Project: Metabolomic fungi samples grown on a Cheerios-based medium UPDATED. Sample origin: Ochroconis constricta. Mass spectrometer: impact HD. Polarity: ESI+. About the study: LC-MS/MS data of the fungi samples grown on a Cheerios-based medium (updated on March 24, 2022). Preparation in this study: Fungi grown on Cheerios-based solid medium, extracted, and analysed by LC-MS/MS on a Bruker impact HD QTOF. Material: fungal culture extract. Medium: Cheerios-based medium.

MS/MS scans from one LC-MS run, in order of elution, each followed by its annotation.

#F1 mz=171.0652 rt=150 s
- Abundant [25-100%]: 125.0592 [C7H9O2+ (loss of CH2O2)] / 110.0359 [C6H6O2+•] / 97.0656 / 93.0325 [C6H5O+ (loss of C2H6O3)] / 82.0415
- Less abundant [5-25%]: 121.0281 [C7H5O2+ (loss of CH6O2)] / 112.0520 / 111.0440 [C6H7O2+ (loss of C2H4O2)] / 94.0412 [C6H6O+•] / 65.0397
-> C8H11O4+; most likely C8H10O4 as [M+H]+. No structure assigned.
Structure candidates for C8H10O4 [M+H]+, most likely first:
  47% Penicillic acid, C=C(C)C(=O)C(=CC(=O)O)OC
  8% 5-hydroxy-4-methoxy-5-prop-1-en-2-ylfuran-2-one, C=C(C)C1(O)OC(=O)C=C1OC
  6% Aspersclerotiorone G, C=C(OC)C1(O)OC(=O)C=C1C
  5% 3-methoxy-6,6-dimethylpyran-2,5-dione, COC1=CC(=O)C(C)(C)OC1=O
  34% none of these

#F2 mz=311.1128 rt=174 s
- Abundant [25-100%]: 293.1014 [C15H17O6+ (loss of H2O)] / 275.0913 [C15H15O5+ (loss of 2 H2O)] / 247.0961 [C14H15O4+ (loss of CH2O2 + H2O)] / 233.0822 / 187.0743 [C12H11O2+ (loss of C3H8O5)] / 167.0339 [C8H7O4+ (loss of C7H12O3)] / 125.0595 [C7H9O2+ (loss of C8H10O5)]
- Less abundant [5-25%]: 229.0871 / 190.0633 / 123.0441
-> C15H19O7+; most likely C15H18O7 as [M+H]+. No structure assigned.

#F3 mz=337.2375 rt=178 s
- Abundant [25-100%]: 255.2106 [C19H27+ (loss of CH6O4)] / 185.1319 [C14H17+ (loss of C6H16O4)] / 173.1312 / 171.1169 [C13H15+ (loss of C7H18O4)] / 159.1170 [C12H15+ (loss of C8H18O4)] / 147.1160 [C11H15+ (loss of C9H18O4)] / 145.1009 [C11H13+ (loss of C9H20O4)] / 135.1160 [C10H15+] / 133.1009 [C10H13+] / 121.1015 [C9H13+]
-> Ion formula C20H33O4+; adduct and structure open.

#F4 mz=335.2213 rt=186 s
- Abundant [25-100%]: 317.2118 [C20H29O3+ (loss of H2O)] / 271.2070 / 173.1333 / 159.1170 [C12H15+ (loss of C8H16O4)] / 147.1165 [C11H15+ (loss of C9H16O4)] / 147.0809 [C10H11O+ (loss of C10H20O3)] / 145.1004 [C11H13+ (loss of C9H18O4)] / 133.1004 [C10H13+] / 121.1006 [C9H13+] / 119.0852 [C9H11+]
-> C20H31O4+; most likely C20H30O4 as [M+H]+. No structure assigned.

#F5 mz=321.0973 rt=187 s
- Abundant [25-100%]: 271.0609 / 243.0655 [C14H11O4+ (loss of C2H6O3)] / 215.0702 [C13H11O3+ (loss of C3H6O4)] / 207.0654 [C11H11O4+ (loss of C5H6O3)] / 151.0388 [C8H7O3+ (loss of C8H10O4)]
- Less abundant [5-25%]: 321.0968 [precursor] / 289.0709 [C15H13O6+ (loss of CH4O)] / 244.0707 / 235.0607 [C12H11O5+ (loss of C4H6O2)] / 217.0496 [C12H9O4+ (loss of C4H8O3)]
-> C16H17O7+; most likely C16H16O7 as [M+H]+. No structure assigned.

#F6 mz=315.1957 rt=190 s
- Abundant [25-100%]: 299.2014 / 201.1271 [C14H17O+ (loss of C6H10O2)] / 173.1324 [C13H17+ (loss of C7H10O3)] / 145.1010 [C11H13+ (loss of C9H14O3)] / 133.1006 [C10H13+ (loss of C10H14O3)]
- Less abundant [5-25%]: 271.2061 [C19H27O+ (loss of CO2)] / 159.1166 [C12H15+ (loss of C8H12O3)] / 147.1167 [C11H15+ (loss of C9H12O3)] / 131.0851 [C10H11+ (loss of C10H16O3)] / 121.1006 [C9H13+ (loss of C11H14O3)]
-> Ion formula C20H27O3+; adduct and structure open.

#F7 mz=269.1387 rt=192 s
- Abundant [25-100%]: 225.1120 [C12H17O4+ (loss of C2H4O)] / 209.1165 [C12H17O3+ (loss of C2H4O2)] / 192.0771 [C11H12O3+•] / 181.0860 [C10H13O3+ (loss of C4H8O2)] / 147.0803 [C10H11O+ (loss of C4H10O4)]
- Less abundant [5-25%]: 207.1008 [C12H15O3+ (loss of C2H6O2)] / 165.0903 [C10H13O2+ (loss of C4H8O3)] / 153.0896 / 139.0756 [C8H11O2+ (loss of C6H10O3)] / 119.0855 [C9H11+ (loss of C5H10O5)]
-> C14H21O5+; most likely C14H20O5 as [M+H]+. No structure assigned.
Structure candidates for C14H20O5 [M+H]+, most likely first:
  12% COc1cc(C(C)=CC(C)(O)C(C)O)oc(=O)c1C
  8% Chenopodolan A, COC1=C(C)OC2OC(C)=CC(C(C)(O)C(C)O)=C12
  5% COc1c(C)c(C=CC(C)(O)C(C)O)oc(=O)c1C (in silico)
  75% none of these

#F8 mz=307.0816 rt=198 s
- Abundant [25-100%]: 307.0813 [precursor] / 289.0710 [C15H13O6+ (loss of H2O)] / 247.0604 [C13H11O5+ (loss of C2H4O2)] / 181.0131 [C8H5O5+ (loss of C7H10O2)]
- Less abundant [5-25%]: 261.0767 / 248.0640 / 233.0441 [C12H9O5+ (loss of C3H6O2)] / 217.0499 [C12H9O4+ (loss of C3H6O3)] / 215.0710 / 135.0444 [C8H7O2+ (loss of C7H8O5)]
-> Ion formula C15H15O7+; adduct and structure open.

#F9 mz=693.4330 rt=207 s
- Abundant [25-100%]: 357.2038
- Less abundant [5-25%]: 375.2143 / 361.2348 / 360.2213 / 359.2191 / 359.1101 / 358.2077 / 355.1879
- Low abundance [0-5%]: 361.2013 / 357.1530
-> Unassigned.

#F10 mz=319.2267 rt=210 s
- Abundant [25-100%]: 173.1326 [C13H17+ (loss of C7H14O3)] / 171.1160 [C13H15+ (loss of C7H16O3)] / 159.1168 [C12H15+ (loss of C8H16O3)] / 157.1012 [C12H13+ (loss of C8H18O3)] / 149.0960 [C10H13O+ (loss of C10H18O2)] / 147.1166 [C11H15+ (loss of C9H16O3)] / 145.1011 [C11H13+ (loss of C9H18O3)] / 133.1012 [C10H13+ (loss of C10H18O3)] / 119.0851 [C9H11+] / 105.0696 [C8H9+]
-> C20H31O3+; most likely C20H30O3 as [M+H]+. No structure assigned.

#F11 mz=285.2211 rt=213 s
- Abundant [25-100%]: 213.1631 [C16H21+ (loss of C4H8O)] / 211.1476 [C16H19+ (loss of C4H10O)] / 197.1319 [C15H17+ (loss of C5H12O)] / 183.1160 [C14H15+ (loss of C6H14O)] / 173.1315 [C13H17+ (loss of C7H12O)] / 171.1164 [C13H15+ (loss of C7H14O)] / 159.1169 [C12H15+ (loss of C8H14O)] / 157.1007 [C12H13+ (loss of C8H16O)] / 133.1010 [C10H13+ (loss of C10H16O)] / 119.0852 [C9H11+ (loss of C11H18O)]
-> Ion formula C20H29O+; adduct and structure open.

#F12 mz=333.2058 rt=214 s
- Abundant [25-100%]: 187.1119 [C13H15O+ (loss of C7H14O3)] / 173.0959 [C12H13O+ (loss of C8H16O3)] / 171.1169 [C13H15+ (loss of C7H14O4)] / 159.1161 [C12H15+ (loss of C8H14O4)] / 157.1008 [C12H13+ (loss of C8H16O4)] / 147.0811 [C10H11O+ (loss of C10H18O3)] / 145.1008 [C11H13+ (loss of C9H16O4)] / 133.1006 [C10H13+] / 119.0851 [C9H11+] / 105.0695 [C8H9+]
-> C20H29O4+; most likely C20H28O4 as [M+H]+. No structure assigned.
